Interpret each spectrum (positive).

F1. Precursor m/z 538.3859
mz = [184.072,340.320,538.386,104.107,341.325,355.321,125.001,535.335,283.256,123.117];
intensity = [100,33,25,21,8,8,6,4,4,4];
LPC 19:0, C27H56NO7P, [M+H]+; lysophosphatidylcholine by its class-specific fragments. Observed at 443 s.
Fragment ions: 104.107: C5H14NO+; 123.117: C9H15+; 125.001: C2H6O4P+; 340.320: C21H42NO2+; 355.321: C22H43O3+; 538.386: precursor

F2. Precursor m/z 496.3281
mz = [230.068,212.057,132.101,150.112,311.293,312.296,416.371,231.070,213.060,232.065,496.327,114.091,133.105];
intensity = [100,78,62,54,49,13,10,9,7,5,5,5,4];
C24H50NO7S+; most likely C24H49NO7S as [M+H]+. No structure assigned. Estimated probability 0.93. Observed at 451 s.
Possible structures for C24H49NO7S [M+H]+ (probability): CCCCCCCCCCCCCCCCCC(=O)OCCN(CCO)CCOS(=O)(=O)O (in silico) 21%; not listed 79%
Fragment ions: 114.091: C6H12NO+; 132.101: C6H14NO2+; 150.112: C6H16NO3+; 232.065: C9H14NO4S+; 311.293: C20H39O2+; 416.371: C24H50NO4+ (SO3 lost); 496.327: precursor

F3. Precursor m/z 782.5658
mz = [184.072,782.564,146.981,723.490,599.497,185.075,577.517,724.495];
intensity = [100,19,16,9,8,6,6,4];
The ion is C42H82NNaO8P+. Likely class: Glycerophospholipids. Estimated probability 0.97. Observed at 483 s.
Fragment ions: 146.981: C2H5NaO4P+; 723.490: C39H73NaO8P+ (C3H9N lost); 782.564: precursor

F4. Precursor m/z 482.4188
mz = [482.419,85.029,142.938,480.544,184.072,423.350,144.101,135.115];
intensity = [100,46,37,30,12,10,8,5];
Lipid: CAR 22:1 (C29H55NO4, [M+H]+). Observed at 490 s.
Fragment ions: 85.029: C4H5O2+; 144.101: C7H14NO2+; 423.350: C26H47O4+ (C3H9N lost); 482.419: precursor

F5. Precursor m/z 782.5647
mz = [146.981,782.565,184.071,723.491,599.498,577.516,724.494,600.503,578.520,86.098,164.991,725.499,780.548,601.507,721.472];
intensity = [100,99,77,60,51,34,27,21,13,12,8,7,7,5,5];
C42H82NNaO8P+; most likely C42H82NO8P as [M+Na]+. No structure assigned. Likely class: Glycerophospholipids. Estimated probability 0.96. Observed at 498 s.
Fragment ions: 86.098: C5H12N+; 146.981: C2H5NaO4P+; 723.491: C39H73NaO8P+ (C3H9N lost); 782.565: precursor

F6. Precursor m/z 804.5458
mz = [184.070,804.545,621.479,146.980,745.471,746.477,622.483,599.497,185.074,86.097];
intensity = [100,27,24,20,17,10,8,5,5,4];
The ion is C44H80NNaO8P+. Likely class: Glycerophospholipids. Estimated probability 0.98. Observed at 531 s.
Fragment ions: 86.097: C5H12N+; 746.477: C40H70NNaO8P+ (C4H10 lost); 804.545: precursor

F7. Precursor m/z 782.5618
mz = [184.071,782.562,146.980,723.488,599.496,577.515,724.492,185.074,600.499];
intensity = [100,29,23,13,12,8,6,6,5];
Level 3: C42H82NO8P | [M+Na]+ | PC 34:1 or isomer. Only the total of carbons and double bonds is known. Observed at 532 s.

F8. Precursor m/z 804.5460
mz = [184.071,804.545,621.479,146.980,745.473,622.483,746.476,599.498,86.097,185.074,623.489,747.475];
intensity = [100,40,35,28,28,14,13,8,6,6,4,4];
The ion is C44H80NNaO8P+. Likely class: Glycerophospholipids. Estimated probability 0.98. Observed at 533 s.
Fragment ions: 86.097: C5H12N+; 745.473: C41H71NaO8P+ (C3H9N lost); 804.545: precursor

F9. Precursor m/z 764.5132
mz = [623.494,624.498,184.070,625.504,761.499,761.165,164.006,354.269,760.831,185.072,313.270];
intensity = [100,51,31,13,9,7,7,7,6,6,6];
The ion is C43H75NO8P+. Likely class: Glycerophospholipids. Estimated probability 0.99. Observed at 611 s.

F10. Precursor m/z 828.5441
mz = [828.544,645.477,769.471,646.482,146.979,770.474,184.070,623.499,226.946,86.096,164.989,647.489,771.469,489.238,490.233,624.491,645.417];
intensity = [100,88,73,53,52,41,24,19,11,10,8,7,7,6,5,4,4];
The ion is C46H80NNaO8P+. Estimated probability 0.98. Observed at 643 s.
Fragment ions: 86.096: C5H12N+; 769.471: C43H71NaO8P+ (C3H9N lost); 770.474: C42H70NNaO8P+ (C4H10 lost); 828.544: precursor

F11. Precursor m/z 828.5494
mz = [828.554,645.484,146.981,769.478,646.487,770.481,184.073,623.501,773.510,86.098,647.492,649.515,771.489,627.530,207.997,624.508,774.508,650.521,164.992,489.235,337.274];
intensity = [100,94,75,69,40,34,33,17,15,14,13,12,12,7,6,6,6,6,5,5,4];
The ion is C46H80NNaO8P+. Likely class: Glycerophospholipids. Estimated probability 0.98. Observed at 727 s.
Fragment ions: 146.981: C2H5NaO4P+; 164.992: C2H7NaO5P+; 207.997: C3H8NNaO6P+; 489.235: C25H39NaO6P+; 769.478: C43H71NaO8P+ (C3H9N lost); 771.489: C43H73NaO8P+ (C3H7N lost); 828.554: precursor

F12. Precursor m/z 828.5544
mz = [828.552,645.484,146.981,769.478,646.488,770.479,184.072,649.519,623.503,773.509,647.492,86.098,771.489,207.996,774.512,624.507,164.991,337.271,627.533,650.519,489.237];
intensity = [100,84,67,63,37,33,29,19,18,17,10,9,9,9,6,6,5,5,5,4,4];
The ion is C46H80NNaO8P+. Estimated probability 0.98. Observed at 729 s.
Fragment ions: 86.098: C5H12N+; 146.981: C2H5NaO4P+; 164.991: C2H7NaO5P+; 769.478: C43H71NaO8P+ (C3H9N lost); 770.479: C42H70NNaO8P+ (C4H10 lost); 771.489: C43H73NaO8P+ (C3H7N lost); 828.552: precursor

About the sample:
Organism or sample type: Mus musculus
MS platform: impact
Preparation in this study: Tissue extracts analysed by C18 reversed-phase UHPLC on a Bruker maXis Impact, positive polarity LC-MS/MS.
Treatment: GBS colonization
Method: C18 RP-UHPLC positive maXis Impact
Material: uterus
